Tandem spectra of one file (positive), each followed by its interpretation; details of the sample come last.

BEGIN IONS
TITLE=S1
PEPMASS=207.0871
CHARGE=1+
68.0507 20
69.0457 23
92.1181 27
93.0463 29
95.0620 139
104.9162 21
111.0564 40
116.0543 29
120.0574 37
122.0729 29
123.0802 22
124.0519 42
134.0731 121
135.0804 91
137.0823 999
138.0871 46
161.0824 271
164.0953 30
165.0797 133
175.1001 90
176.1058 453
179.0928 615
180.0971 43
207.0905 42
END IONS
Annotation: Composition C9H11N4O2+; not identified further. tR 739 s.
Fragment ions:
m/z 137.0823 C6H9N4+ (loss of C3H2O2)
m/z 161.0824 C8H9N4+ (loss of CH2O2)
m/z 179.0928 C8H11N4O+ (loss of CO)
m/z 207.0905 precursor

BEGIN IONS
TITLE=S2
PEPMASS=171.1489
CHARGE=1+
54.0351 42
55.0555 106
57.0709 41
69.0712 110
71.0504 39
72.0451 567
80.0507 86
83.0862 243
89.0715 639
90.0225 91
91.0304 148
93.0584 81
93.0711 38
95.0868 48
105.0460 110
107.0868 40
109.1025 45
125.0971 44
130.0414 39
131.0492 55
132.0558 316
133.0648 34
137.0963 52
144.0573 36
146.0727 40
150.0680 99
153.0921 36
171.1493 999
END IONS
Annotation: Ion C9H19N2O+, likely [M+H]+ of C9H18N2O; structure open. tR 740 s.
Fragment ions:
m/z 57.0709 C4H9+
m/z 72.0451 C3H6NO+ (loss of C6H13N)
m/z 83.0862 C6H11+ (loss of C3H8N2O)
m/z 89.0715 C3H9N2O+ (loss of C6H10)
m/z 93.0584 C6H7N+•
m/z 125.0971 C8H13O+ (loss of CH6N2)
m/z 171.1493 precursor

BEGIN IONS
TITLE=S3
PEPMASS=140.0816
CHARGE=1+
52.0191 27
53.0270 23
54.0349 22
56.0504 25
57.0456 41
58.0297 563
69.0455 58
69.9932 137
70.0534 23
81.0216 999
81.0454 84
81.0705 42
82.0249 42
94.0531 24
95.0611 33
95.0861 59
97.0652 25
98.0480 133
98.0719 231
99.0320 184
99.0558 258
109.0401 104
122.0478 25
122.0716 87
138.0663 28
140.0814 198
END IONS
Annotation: Ion C6H10N3O+, likely [M+H]+ of C6H9N3O; structure open. tR 742 s.
Fragment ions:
m/z 57.0456 C2H5N2+ (loss of C4H5NO)
m/z 58.0297 C2H4NO+ (loss of C4H6N2)
m/z 69.0455 C3H5N2+ (loss of C3H5NO)
m/z 81.0216 C4H3NO+•
m/z 81.0454 C4H5N2+ (loss of C2H5NO)
m/z 98.0719 C4H8N3+ (loss of C2H2O)
m/z 99.0558 C4H7N2O+ (loss of C2H3N)
m/z 109.0401 C5H5N2O+ (loss of CH5N)
m/z 122.0716 C6H8N3+ (loss of H2O)
m/z 140.0814 precursor

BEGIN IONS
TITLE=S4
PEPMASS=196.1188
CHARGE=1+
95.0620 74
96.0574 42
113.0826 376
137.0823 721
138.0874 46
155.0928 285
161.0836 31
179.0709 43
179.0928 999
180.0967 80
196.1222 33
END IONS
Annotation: Ion C8H14N5O+, likely [M+H]+ of C8H13N5O; structure open. tR 742 s.
Fragment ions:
m/z 113.0826 C4H9N4+ (loss of C4H5NO)
m/z 137.0823 C6H9N4+ (loss of C2H5NO)
m/z 155.0928 C6H11N4O+ (loss of C2H3N)
m/z 179.0928 C8H11N4O+ (loss of NH3)

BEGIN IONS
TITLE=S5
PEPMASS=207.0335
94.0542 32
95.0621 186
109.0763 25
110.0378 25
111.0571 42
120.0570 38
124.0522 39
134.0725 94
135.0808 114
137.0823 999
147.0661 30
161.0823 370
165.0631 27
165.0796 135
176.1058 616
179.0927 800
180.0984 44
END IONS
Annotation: Not annotated. tR 744 s.

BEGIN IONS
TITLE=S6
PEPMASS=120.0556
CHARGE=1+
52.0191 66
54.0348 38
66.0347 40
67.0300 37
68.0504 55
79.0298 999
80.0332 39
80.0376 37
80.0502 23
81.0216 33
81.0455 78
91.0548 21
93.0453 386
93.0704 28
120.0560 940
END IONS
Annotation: Composition C6H6N3+; not identified further. tR 744 s.
Fragment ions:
m/z 52.0191 C3H2N+ (loss of C3H4N2)
m/z 66.0347 C4H4N+ (loss of C2H2N2)
m/z 79.0298 C4H3N2+ (loss of C2H3N)
m/z 81.0455 C4H5N2+ (loss of C2HN)
m/z 93.0453 C5H5N2+ (loss of HCN)
m/z 120.0560 precursor

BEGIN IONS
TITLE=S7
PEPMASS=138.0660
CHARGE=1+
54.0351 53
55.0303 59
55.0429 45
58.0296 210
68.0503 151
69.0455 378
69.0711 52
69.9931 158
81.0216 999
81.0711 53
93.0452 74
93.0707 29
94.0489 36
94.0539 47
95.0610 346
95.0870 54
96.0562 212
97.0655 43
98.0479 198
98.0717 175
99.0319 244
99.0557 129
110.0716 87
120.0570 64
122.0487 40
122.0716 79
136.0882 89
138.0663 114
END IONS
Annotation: Composition C6H8N3O+; not identified further. tR 744 s.
Fragment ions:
m/z 58.0296 C2H4NO+ (loss of C4H4N2)
m/z 68.0503 C4H6N+ (loss of C2H2N2O)
m/z 69.0455 C3H5N2+ (loss of C3H3NO)
m/z 81.0216 C4H3NO+•
m/z 93.0452 C5H5N2+ (loss of CH3NO)
m/z 95.0610 C5H7N2+ (loss of HNCO)
m/z 96.0562 C4H6N3+ (loss of C2H2O)
m/z 99.0557 C4H7N2O+ (loss of C2HN)
m/z 110.0716 C5H8N3+ (loss of CO)
m/z 138.0663 precursor

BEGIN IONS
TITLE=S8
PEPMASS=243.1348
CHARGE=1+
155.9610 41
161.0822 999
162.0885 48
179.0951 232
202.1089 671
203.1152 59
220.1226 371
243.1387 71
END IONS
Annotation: Composition C12H15N6+; not identified further. Another ion of the same compound would help confirm this. tR 746 s.
Fragment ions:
m/z 161.0822 C8H9N4+ (loss of C4H6N2)
m/z 202.1089 C10H12N5+ (loss of C2H3N)

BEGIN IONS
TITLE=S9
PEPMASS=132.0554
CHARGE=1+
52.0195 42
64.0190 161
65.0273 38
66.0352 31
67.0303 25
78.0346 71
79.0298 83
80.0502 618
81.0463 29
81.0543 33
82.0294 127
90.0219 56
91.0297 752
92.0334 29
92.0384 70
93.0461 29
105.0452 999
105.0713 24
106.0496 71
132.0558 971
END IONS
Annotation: Composition C7H6N3+; not identified further. tR 748 s.
Fragment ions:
m/z 64.0190 C4H2N+ (loss of C3H4N2)
m/z 78.0346 C5H4N+ (loss of C2H2N2)
m/z 79.0298 C4H3N2+ (loss of C3H3N)
m/z 91.0297 C5H3N2+ (loss of C2H3N)
m/z 105.0452 C6H5N2+ (loss of HCN)
m/z 132.0558 precursor

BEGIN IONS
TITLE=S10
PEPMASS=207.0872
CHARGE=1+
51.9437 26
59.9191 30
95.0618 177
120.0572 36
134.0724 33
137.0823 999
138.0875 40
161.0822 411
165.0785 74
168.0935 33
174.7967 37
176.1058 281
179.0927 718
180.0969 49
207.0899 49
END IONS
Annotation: Composition C9H11N4O2+; not identified further. tR 750 s.
Fragment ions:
m/z 137.0823 C6H9N4+ (loss of C3H2O2)
m/z 161.0822 C8H9N4+ (loss of CH2O2)
m/z 179.0927 C8H11N4O+ (loss of CO)
m/z 207.0899 precursor

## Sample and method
Source given for the study: Law enforcement seizures, Powder
Extract: methanol
Material: seized new psychoactive substance powder dissolved in methanol
Dataset: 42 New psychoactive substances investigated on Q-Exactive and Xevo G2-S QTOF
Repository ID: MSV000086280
